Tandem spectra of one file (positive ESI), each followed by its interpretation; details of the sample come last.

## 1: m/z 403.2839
Large (> 10 %): 107.0857 [C8H11+]	109.1015 [C8H13+]	125.0963 [C8H13O+]	149.0961 [C10H13O+]
Small (≤ 10 %): 57.0341 [C3H5O+]	93.0703 [C7H9+]	95.0859 [C7H11+]	99.0807 [C6H11O+]	121.1015 [C9H13+]	137.0965 [C9H13O+]
ID: The ion is C25H39O4+. Retention 11.5 min.

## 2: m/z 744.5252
Large (> 10 %): 74.0970	107.0859 [C8H11+]	123.0807 [C8H11O+]	125.0963 [C8H13O+]	137.0961 [C9H13O+]	139.1117 [C9H15O+]	149.0961 [C10H13O+]	167.1067 [C10H15O2+]	261.1851 [C17H25O2+]	279.1956 [C17H27O3+]
ID: The ion is C40H74NO11+. Retention 11.5 min.

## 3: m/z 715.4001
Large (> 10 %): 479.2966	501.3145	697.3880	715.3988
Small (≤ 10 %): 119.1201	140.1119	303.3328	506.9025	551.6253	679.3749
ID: Unassigned. Retention 11.6 min.

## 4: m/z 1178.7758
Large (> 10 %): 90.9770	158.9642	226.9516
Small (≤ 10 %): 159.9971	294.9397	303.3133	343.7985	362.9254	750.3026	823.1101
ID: No annotation. Retention 12.0 min.

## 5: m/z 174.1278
Large (> 10 %): 118.0654 [C8H8N+ (C4H8 lost)]	132.0809 [C9H10N+ (C3H6 lost)]	174.1278 [C12H16N+ (precursor)]
Small (≤ 10 %): 106.0656	131.0728	144.0808 [C10H10N+ (C2H6 lost)]	145.0886 [C10H11N+•]	146.0963	158.0966 [C11H12N+ (CH4 lost)]	159.1043 [C11H13N+•]
ID: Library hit: 2,2,4-Trimethyl-1,2-dihydroquinoline; C12H15N; [M+H]+; CC1=CC(C)(C)Nc2ccccc21. Class: Organoheterocyclic compounds / Quinolines and derivatives. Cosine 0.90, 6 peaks. Retention 12.2 min.

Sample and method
Instrument: Q Exactive HF
Preparation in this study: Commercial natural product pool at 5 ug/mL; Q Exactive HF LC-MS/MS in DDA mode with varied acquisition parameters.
Sample: dose: 5 ug/mL; material: commercial natural products pool; method: DDA, NCE 40
Data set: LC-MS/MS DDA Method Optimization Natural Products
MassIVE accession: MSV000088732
